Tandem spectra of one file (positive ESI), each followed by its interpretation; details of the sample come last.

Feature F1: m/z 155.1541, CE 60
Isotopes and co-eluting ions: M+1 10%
55.054 17 C4H7+
67.054 8 C5H7+ (C4H12N2 lost)
73.076 100 C3H9N2+ (C6H10 lost)
81.070 4 C6H9+ (C3H10N2 lost)
83.086 15 C6H11+ (C3H8N2 lost)
90.903 4
155.154 94 C9H19N2+ (precursor)
Interpretation: The ion is C9H19N2+. Elutes at 3.3 min.

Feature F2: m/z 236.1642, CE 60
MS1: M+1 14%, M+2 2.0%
65.039 4 C5H5+
91.054 100 C7H7+
144.102 8 C7H14NO2+ (C7H8 lost)
236.165 22 C14H22NO2+ (precursor)
Interpretation: C14H22NO2+; most likely C14H22NO2 as [M]+. No structure assigned. Elutes at 3.3 min.
Candidates for C14H22NO2 [M]+, with the chance of each: C[N+](C)(CCCCC(=O)O)Cc1ccccc1 (in silico): 0.17; something else: 0.83

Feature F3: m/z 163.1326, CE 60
67.054 100 C5H7+ (C3H12O3 lost)
69.034 27 C4H5O+ (C4H14O2 lost)
71.049 34 C4H7O+ (C4H12O2 lost)
81.070 13 C6H9+ (C2H10O3 lost)
84.960 17
85.028 19
89.039 15
99.044 10
109.101 43 C8H13+ (3 H2O lost)
117.055 12
Interpretation: C8H19O3+; most likely C8H18O3 as [M+H]+. No structure assigned. Elutes at 3.4 min.

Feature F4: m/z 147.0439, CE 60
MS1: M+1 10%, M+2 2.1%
65.039 29 C5H5+ (C4H2O2 lost)
69.033 5
91.054 100 C7H7+ (C2O2 lost)
119.049 64 C8H7O+ (CO lost)
147.044 46 C9H7O2+ (precursor)
Interpretation: The ion is C9H7O2+. Possibly formed in the source. Elutes at 3.5 min.

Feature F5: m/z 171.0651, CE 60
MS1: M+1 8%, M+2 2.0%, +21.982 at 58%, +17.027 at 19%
79.054 98 C6H7+ (C2H4O4 lost)
95.049 51 C6H7O+ (C2H4O3 lost)
105.045 35
107.049 24 C7H7O+ (CH2O2 + H2O lost)
111.044 100 C6H7O2+ (C2H4O2 lost)
125.060 22 C7H9O2+ (CH2O2 lost)
128.987 20
135.044 45 C8H7O2+ (2 H2O lost)
143.002 24
157.018 28
Interpretation: C8H11O4+; most likely C8H10O4 as [M+H]+. No structure assigned. Elutes at 3.6 min.

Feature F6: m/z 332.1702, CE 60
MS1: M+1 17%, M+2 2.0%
61.029 14 C2H5O2+
69.034 26 C4H5O+
81.033 13 C5H5O+
85.028 100 C4H5O2+
86.096 9
97.028 30 C5H5O2+
107.049 52 C7H7O+
127.039 15 C6H7O3+
135.081 12 C9H11O+
145.050 21 C6H9O4+
Interpretation: The ion is C15H26NO7+. Elutes at 3.6 min.

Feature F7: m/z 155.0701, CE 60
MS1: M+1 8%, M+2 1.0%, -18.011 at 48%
67.054 39 C5H7+ (C3H4O3 lost)
79.054 44 C6H7+ (C2H4O3 lost)
81.070 100 C6H9+ (C2H2O3 lost)
85.065 67 C5H9O+ (C3H2O2 lost)
91.054 15 C7H7+ (CH2O2 + H2O lost)
95.049 40 C6H7O+ (C2H4O2 lost)
109.065 76 C7H9O+ (CH2O2 lost)
127.075 17 C7H11O2+ (CO lost)
137.060 17 C8H9O2+ (H2O lost)
155.070 20 C8H11O3+ (precursor)
Interpretation: The ion is C8H11O3+. Elutes at 3.6 min.

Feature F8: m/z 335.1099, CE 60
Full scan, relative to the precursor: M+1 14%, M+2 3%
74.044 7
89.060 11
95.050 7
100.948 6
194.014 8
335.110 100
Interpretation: Unassigned. Elutes at 3.6 min.

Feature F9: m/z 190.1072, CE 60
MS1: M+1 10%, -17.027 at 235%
67.054 17 C5H7+
79.054 13 C6H7+
81.070 54 C6H9+
84.960 12
85.065 100 C5H9O+
109.065 42 C7H9O+ (CH7NO3 lost)
127.075 62 C7H11O2+ (CH5NO2 lost)
137.060 23 C8H9O2+ (2 H2O + NH3 lost)
155.070 40 C8H11O3+ (H2O + NH3 lost)
173.081 38 C8H13O4+ (NH3 lost)
Interpretation: The ion is C8H16NO4+. Elutes at 3.7 min.

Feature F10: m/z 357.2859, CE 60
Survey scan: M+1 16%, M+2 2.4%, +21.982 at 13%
69.070 22 C5H9+
79.054 19 C6H7+
96.081 24 C6H10N+
113.107 6 C6H13N2+
114.091 100 C6H12NO+
131.118 8 C6H15N2O+
227.175 20 C12H23N2O2+
244.202 19 C12H26N3O2+
340.260 13 C18H34N3O3+ (NH3 lost)
357.286 57 C18H37N4O3+ (precursor)
Interpretation: C18H37N4O3+; most likely C18H36N4O3 as [M+H]+. No structure assigned. Elutes at 3.7 min.
Candidates for C18H36N4O3 [M+H]+, with the chance of each: NCCCCCC(=O)NCCCCCC(=O)NCCCCCC(N)=O (in silico): 0.21; something else: 0.79

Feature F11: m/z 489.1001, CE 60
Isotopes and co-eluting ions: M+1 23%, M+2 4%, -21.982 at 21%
69.034 7 C4H5O+
85.028 6 C4H5O2+
185.042 12 C6H10NaO5+
327.048 100 C15H12NaO7+
489.101 26 C21H22NaO12+ (precursor)
Interpretation: C21H22NaO12+; most likely C21H22O12 as [M+Na]+. No structure assigned. Elutes at 3.7 min.

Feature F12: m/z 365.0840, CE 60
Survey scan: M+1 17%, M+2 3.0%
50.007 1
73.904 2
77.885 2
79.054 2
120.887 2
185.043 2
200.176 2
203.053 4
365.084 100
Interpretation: No annotation. Elutes at 3.7 min.

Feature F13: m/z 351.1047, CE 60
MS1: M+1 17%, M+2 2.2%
80.917 2
95.086 2 C7H11+
101.060 2 C5H9O2+
169.874 2
180.026 2
185.042 9 C6H10NaO5+
189.052 13 C9H10NaO3+
250.764 2
351.105 100 C15H20NaO8+ (precursor)
Interpretation: C15H20NaO8+; most likely C15H20O8 as [M+Na]+. No structure assigned. Elutes at 3.8 min.
Candidates for C15H20O8 [M+Na]+, with the chance of each: Paeonoside, COc1ccc(C(C)=O)c(OC2OC(CO)C(O)C(O)C2O)c1: 0.23; CC(=O)c1c(C)cc(OC2OC(CO)C(O)C(O)C2O)cc1O: 0.08; Dihydromelilotoside, O=C(O)CCc1ccccc1OC1OC(CO)C(O)C(O)C1O: 0.06; 2-Acetyl-5-hydroxy-3-methylphenyl beta-D-glucopyranoside, CC(=O)c1c(C)cc(O)cc1OC1OC(CO)C(O)C(O)C1O: 0.03; something else: 0.60

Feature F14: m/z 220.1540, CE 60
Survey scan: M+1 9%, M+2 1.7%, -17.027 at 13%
55.054 11 C4H7+
69.070 19 C5H9+
79.054 17 C6H7+
97.065 100 C6H9O+
106.065 20
115.075 54 C6H11O2+
121.102 12 C9H13+ (CH9NO4 lost)
125.060 18 C7H9O2+ (C3H13NO2 lost)
143.071 25 C7H11O3+ (C3H11NO lost)
167.106 18 C10H15O2+ (2 H2O + NH3 lost)
Interpretation: The ion is C10H22NO4+. Elutes at 3.8 min.

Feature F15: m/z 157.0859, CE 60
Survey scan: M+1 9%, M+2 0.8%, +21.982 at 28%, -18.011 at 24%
55.054 21 C4H7+
57.034 23 C3H5O+
69.070 35 C5H9+ (C3H4O3 lost)
73.065 48 C4H9O+ (C4H4O2 lost)
79.054 22 C6H7+ (C2H6O3 lost)
83.049 37 C5H7O+ (C3H6O2 lost)
97.065 76 C6H9O+ (C2H4O2 lost)
99.044 100 C5H7O2+ (C3H6O lost)
125.060 93 C7H9O2+ (CH4O lost)
157.085 44 C8H13O3+ (precursor)
Interpretation: The ion is C8H13O3+. Elutes at 3.9 min.

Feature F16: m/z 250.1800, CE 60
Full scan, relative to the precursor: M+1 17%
58.065 8 C3H8N+
65.039 5 C5H5+
91.054 100 C7H7+
158.118 12 C8H16NO2+ (C7H8 lost)
250.180 28 C15H24NO2+ (precursor)
Interpretation: C15H24NO2+; most likely C15H24NO2 as [M]+. No structure assigned. Elutes at 3.9 min.
Candidates for C15H24NO2 [M]+, with the chance of each: C[N+](C)(CCCCCC(=O)O)Cc1ccccc1 (in silico): 0.23; something else: 0.77

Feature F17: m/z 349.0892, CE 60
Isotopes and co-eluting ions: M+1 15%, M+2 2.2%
56.965 1
110.036 1
125.060 1 C7H9O2+
153.054 1 C8H9O3+
155.060 1
185.042 6 C6H10NaO5+
187.037 8 C9H8NaO3+
349.090 100 C15H18NaO8+ (precursor)
Interpretation: The ion is C15H18NaO8+. Elutes at 4.0 min.

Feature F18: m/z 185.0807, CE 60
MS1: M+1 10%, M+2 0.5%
68.997 11 C3HO2+
95.013 45 C5H3O2+ (C4H10O2 lost)
110.036 59 C6H6O2+•
111.044 30 C6H7O2+ (C3H6O2 lost)
125.060 93 C7H9O2+ (C2H4O2 lost)
127.039 16 C6H7O3+ (C3H6O lost)
139.039 37 C7H7O3+ (C2H6O lost)
153.055 100 C8H9O3+ (CH4O lost)
154.062 41 C8H10O3+•
185.081 36 C9H13O4+ (precursor)
Interpretation: The ion is C9H13O4+. Elutes at 4.0 min.

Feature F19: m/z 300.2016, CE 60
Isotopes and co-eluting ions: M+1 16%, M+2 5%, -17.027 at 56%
89.060 100 C4H9O2+ from *CCOCCO
107.070 5 C4H11O3+ from *OCCOCCO
133.086 41 C6H13O3+ from *CCOCCOCCO
177.112 9
283.176 6 C12H27O7+ (NH3 lost)
Interpretation: Best structure, with high confidence: Hexaethylene glycol, OCCOCCOCCOCCOCCOCCO (C12H26O7, [M+NH4]+). Likely class: Organooxygen compounds. Elutes at 4.0 min.
Candidates for C12H26O7 [M+NH4]+, with the chance of each: Hexaethylene glycol, OCCOCCOCCOCCOCCOCCO: 0.93; something else: 0.07

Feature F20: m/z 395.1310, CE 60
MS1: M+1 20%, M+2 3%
185.042 18 C6H10NaO5+
232.071 62 C11H13NaO4+•
233.079 38 C11H14NaO4+
364.114 8 C16H21NaO8+•
365.119 3
395.132 100 C17H24NaO9+ (precursor)
Interpretation: C17H24O9, seen as [M+Na]+. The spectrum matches Syringin, COc1cc(C=CCO)cc(OC)c1OC1OC(CO)C(O)C(O)C1O (MSI level 2). Stereochemistry is not determined. Elutes at 4.0 min.

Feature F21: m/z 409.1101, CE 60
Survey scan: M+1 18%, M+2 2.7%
129.869 2
185.042 38 C6H10NaO5+
246.050 17 C11H11NaO5+•
247.058 21 C11H12NaO5+
322.936 3
405.666 3
409.111 100 C17H22NaO10+ (precursor)
Interpretation: C17H22NaO10+; most likely C17H22O10 as [M+Na]+. No structure assigned. Elutes at 4.1 min.
Candidates for C17H22O10 [M+Na]+, with the chance of each: Sinapic acid O-glucoside, COc1cc(C=CC(=O)O)cc(OC)c1OC1OC(CO)C(O)C(O)C1O: 0.48; Sinapoylhexoside, COc1cc(C=CC(=O)OC2OC(CO)C(O)C(O)C2O)cc(OC)c1O: 0.03; something else: 0.49

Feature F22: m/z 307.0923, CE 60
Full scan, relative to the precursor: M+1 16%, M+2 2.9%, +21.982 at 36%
104.050 5 C7H6N+
130.065 100 C9H8N+
132.044 38 C8H6NO+
146.060 4 C9H8NO+
157.076 39 C10H9N2+
158.060 52 C10H8NO+
175.087 20 C10H11N2O+
243.077 5 C13H11N2O3+ (CH2O2 + H2O lost)
261.087 5 C13H13N2O4+ (CH2O2 lost)
Interpretation: C14H15N2O6+; most likely C14H14N2O6 as [M+H]+. No structure assigned. Elutes at 4.1 min.
Candidates for C14H14N2O6 [M+H]+, with the chance of each: O=C(O)CC(=O)NC(CC1C(=O)Nc2ccccc21)C(=O)O (in silico): 0.15; something else: 0.85

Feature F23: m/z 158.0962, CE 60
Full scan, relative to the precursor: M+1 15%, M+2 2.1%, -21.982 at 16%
56.965 12
62.929 20
84.960 50
102.970 10
112.966 14
115.054 11 C9H7+ (C2H5N lost)
117.057 12 C8H7N+•
130.065 11 C9H8N+ (C2H4 lost)
143.073 100 C10H9N+•
158.097 100 C11H12N+ (precursor)
Interpretation: The ion is C11H12N+. Possibly formed in the source. Elutes at 4.1 min.

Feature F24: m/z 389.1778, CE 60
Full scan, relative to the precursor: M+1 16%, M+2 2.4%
203.052 1 C6H12NaO6+
209.114 2 C10H18NaO3+
227.126 3 C10H20NaO4+
389.179 100 C16H30NaO9+ (precursor)
Interpretation: C16H30NaO9+; most likely C16H30O9 as [M+Na]+. No structure assigned. Elutes at 4.2 min.

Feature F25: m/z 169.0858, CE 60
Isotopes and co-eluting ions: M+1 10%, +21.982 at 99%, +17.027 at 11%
69.034 8 C4H5O+
79.054 36 C6H7+ (C3H6O3 lost)
81.070 74 C6H9+ (C3H4O3 lost)
109.065 100 C7H9O+ (C2H4O2 lost)
111.044 21 C6H7O2+ (C3H6O lost)
123.080 38 C8H11O+ (CH2O2 lost)
127.075 7 C7H11O2+ (C2H2O lost)
169.086 9 C9H13O3+ (precursor)
Interpretation: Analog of Terrein (CCCC1CC(=O)C(=O)C1=O); mass difference +14.0157, +CH2. Ion C9H13O3+, neutral C9H12O3. The link is tentative. Elutes at 4.2 min.

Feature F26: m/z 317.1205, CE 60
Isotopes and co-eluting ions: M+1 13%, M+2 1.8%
56.965 2
69.033 3 C4H5O+
69.070 2 C5H9+
85.028 5 C4H5O2+
91.054 3 C7H7+
155.068 36 C6H12NaO3+
185.042 26 C6H10NaO5+
203.053 16 C6H12NaO6+
300.901 2
317.122 100 C12H22NaO8+ (precursor)
Interpretation: C12H22NaO8+; most likely C12H22O8 as [M+Na]+. No structure assigned. Elutes at 4.2 min.

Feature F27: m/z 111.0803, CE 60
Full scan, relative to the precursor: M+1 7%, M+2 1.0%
55.054 17 C4H7+ (C3H4O lost)
69.034 5 C4H5O+ (C3H6 lost)
83.049 6 C5H7O+ (C2H4 lost)
83.086 10 C6H11+ (CO lost)
91.054 11
93.070 28 C7H9+ (H2O lost)
95.013 4
95.049 11 C6H7O+ (CH4 lost)
105.045 6
111.081 100 C7H11O+ (precursor)
Interpretation: The ion is C7H11O+. Elutes at 4.2 min.

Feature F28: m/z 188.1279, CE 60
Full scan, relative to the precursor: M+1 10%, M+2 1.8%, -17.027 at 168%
55.054 18 C4H7+
69.070 24 C5H9+
83.086 26 C6H11+
91.054 5 C7H7+ (C2H11NO3 lost)
93.070 22 C7H9+ (C2H9NO3 lost)
107.086 9 C8H11+ (CH7NO3 lost)
111.081 100 C7H11O+ (C2H7NO2 lost)
125.096 66 C8H13O+ (CH5NO2 lost)
153.091 39 C9H13O2+ (H2O + NH3 lost)
171.102 9 C9H15O3+ (NH3 lost)
Interpretation: The ion is C9H18NO3+. Elutes at 4.2 min.

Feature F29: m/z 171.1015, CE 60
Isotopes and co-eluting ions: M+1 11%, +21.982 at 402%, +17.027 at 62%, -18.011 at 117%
55.054 29 C4H7+
69.070 35 C5H9+
83.086 31 C6H11+ (C3H4O3 lost)
93.070 37 C7H9+ (C2H6O3 lost)
107.086 35 C8H11+ (CH2O2 + H2O lost)
111.081 100 C7H11O+ (C2H4O2 lost)
125.096 76 C8H13O+ (CH2O2 lost)
128.987 14
153.091 24 C9H13O2+ (H2O lost)
157.018 15
Interpretation: C9H15O3+; most likely C9H14O3 as [M+H]+. No structure assigned. Elutes at 4.2 min.

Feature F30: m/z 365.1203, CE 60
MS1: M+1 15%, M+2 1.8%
120.112 1
185.042 9 C6H10NaO5+
203.068 12 C10H12NaO3+
305.958 1
307.700 1
365.121 100 C16H22NaO8+ (precursor)
Interpretation: The ion is C16H22NaO8+. Elutes at 4.3 min.
Candidates for C16H22O8 [M+Na]+, with the chance of each: Myzodendrone, CC(=O)CCc1ccc(O)c(OC2OC(CO)C(O)C(O)C2O)c1: 0.12; COC(=O)CCc1ccc(OC2OC(CO)C(O)C(O)C2O)cc1: 0.04; something else: 0.84

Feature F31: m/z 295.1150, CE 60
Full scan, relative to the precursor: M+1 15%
69.033 1 C4H5O+
81.070 1 C6H9+
85.028 2 C4H5O2+
111.006 3 C3H4NaO3+
207.099 26 C10H16NaO3+ (C3H4O3 lost)
226.894 2
233.115 2 C12H18NaO3+ (CH2O3 lost)
249.110 6 C12H18NaO4+ (CH2O2 lost)
277.105 3 C13H18NaO5+ (H2O lost)
295.116 100 C13H20NaO6+ (precursor)
Interpretation: C13H20NaO6+; most likely C13H20O6 as [M+Na]+. No structure assigned. Elutes at 4.3 min.

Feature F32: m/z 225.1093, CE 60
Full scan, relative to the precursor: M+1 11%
67.054 12 C5H7+
81.070 10 C6H9+
91.054 26 C7H7+
95.049 12 C6H7O+
111.005 19 C3H4NaO3+
119.049 14 C8H7O+
137.095 13 C7H14NaO+ (C3H4O3 lost)
147.044 8
193.049 18
225.110 100 C10H18NaO4+ (precursor)
Interpretation: C10H18NaO4+; most likely C10H18O4 as [M+Na]+. No structure assigned. Elutes at 4.3 min.

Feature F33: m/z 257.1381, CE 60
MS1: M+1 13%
57.034 6 C3H5O+
79.054 18 C6H7+
94.041 15 C6H6O+•
95.049 7 C6H7O+
103.054 10 C8H7+
105.070 43 C8H9+
122.036 19 C7H6O2+•
133.065 38 C9H9O+
137.060 100 C8H9O2+
165.091 16 C10H13O2+ (C3H8O3 lost)
Interpretation: C13H21O5+; most likely C13H20O5 as [M+H]+. No structure assigned. Elutes at 4.4 min.
Candidates for C13H20O5 [M+H]+, with the chance of each: 2-[4-(3-Hydroxypropyl)-2-methoxyphenoxy]-1,3-propanediol, COc1cc(CCCO)ccc1OC(CO)CO: 0.50; something else: 0.50

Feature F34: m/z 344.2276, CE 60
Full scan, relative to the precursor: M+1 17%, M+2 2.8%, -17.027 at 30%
89.060 100 C4H9O2+ from *CCOCCO
133.086 49 C6H13O3+ from *CCOCCOCCO
177.112 7 C8H17O4+ from *CCOCCOCCOCCO
Interpretation: Best structure, with high confidence: heptaethylene glycol, OCCOCCOCCOCCOCCOCCOCCO (C14H30O8, [M+NH4]+). Likely class: Organooxygen compounds. Elutes at 4.4 min.
Candidates for C14H30O8 [M+NH4]+, with the chance of each: heptaethylene glycol, OCCOCCOCCOCCOCCOCCOCCO: 0.94; something else: 0.06

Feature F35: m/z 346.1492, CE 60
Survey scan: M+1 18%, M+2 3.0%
61.028 13 C2H5O2+
69.034 31 C4H5O+
79.054 9 C6H7+
81.033 15 C5H5O+
85.028 100 C4H5O2+
97.028 30 C5H5O2+
103.054 25 C8H7+
121.065 65 C8H9O+
127.039 17 C6H7O3+
145.050 23 C6H9O4+
Interpretation: C15H24NO8+; most likely C15H20O8 as [M+NH4]+. No structure assigned. Elutes at 4.5 min.
Candidates for C15H20O8 [M+NH4]+, with the chance of each: 3-phenyllactyl-glucose, O=C(OC1OC(CO)C(O)C(O)C1O)C(O)Cc1ccccc1: 0.14; O=C(O)C(Cc1ccccc1)OC1OC(CO)C(O)C(O)C1O (in silico): 0.06; O=C(O)C(COC1OC(CO)C(O)C(O)C1O)c1ccccc1: 0.03; something else: 0.77

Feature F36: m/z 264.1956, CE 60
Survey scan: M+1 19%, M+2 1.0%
58.065 14 C3H8N+
65.039 5 C5H5+
91.054 100 C7H7+
172.133 11 C9H18NO2+ (C7H8 lost)
264.196 29 C16H26NO2+ (precursor)
Interpretation: C16H26NO2+; most likely C16H26NO2 as [M]+. No structure assigned. Elutes at 4.5 min.
Candidates for C16H26NO2 [M]+, with the chance of each: C[N+](C)(CCCCCCC(=O)O)Cc1ccccc1 (in silico): 0.18; something else: 0.82

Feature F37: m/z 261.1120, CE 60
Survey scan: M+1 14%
67.054 24 C5H7+
91.054 33 C7H7+
95.049 44 C6H7O+
105.070 24 C8H9+
108.057 23 C7H8O+•
123.080 100 C8H11O+
141.070 34 C11H9+
156.093 41 C12H12+•
171.117 27 C13H15+ (C2H2O4 lost)
199.112 63 C14H15O+ (CH2O3 lost)
Interpretation: The ion is C15H17O4+. Elutes at 4.6 min.

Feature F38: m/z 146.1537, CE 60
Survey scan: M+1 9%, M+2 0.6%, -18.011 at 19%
55.054 15 C4H7+ (C4H13NO lost)
69.070 100 C5H9+ (C3H11NO lost)
72.937 11
90.948 9
91.054 8
111.117 9 C8H15+ (H2O + NH3 lost)
113.964 9
118.065 13
128.143 27 C8H18N+ (H2O lost)
146.154 15 C8H20NO+ (precursor)
Interpretation: C8H20NO+; most likely C8H19NO as [M+H]+. No structure assigned. Elutes at 4.6 min.
Candidates for C8H19NO [M+H]+, with the chance of each: heptaminol, CC(N)CCCC(C)(C)O: 0.35; 8-aminooctan-2-ol, CC(O)CCCCCCN: 0.21; 8-aminooctan-3-ol, CCC(O)CCCCCN: 0.14; 4-aminooctan-2-ol, CCCCC(N)CC(C)O: 0.03; 1-aminooctan-4-ol, CCCCC(O)CCCN: 0.03; something else: 0.24

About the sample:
MS platform: Thermo Q Exactive Orbitrap
Method: positive mode, data-dependent top5 MS2
Run type: pooled QC
This injection: chromatography: Reversed phase; ACQUITY UPLC BEH C18 (100 x 2.1mm,1.7um); material: Plant
Dataset: Metabolomics analysis of Cormus domestica (L.) fruits and the valorisation of an ethnobotanical heritage of culinary and medicinal uses in Italy
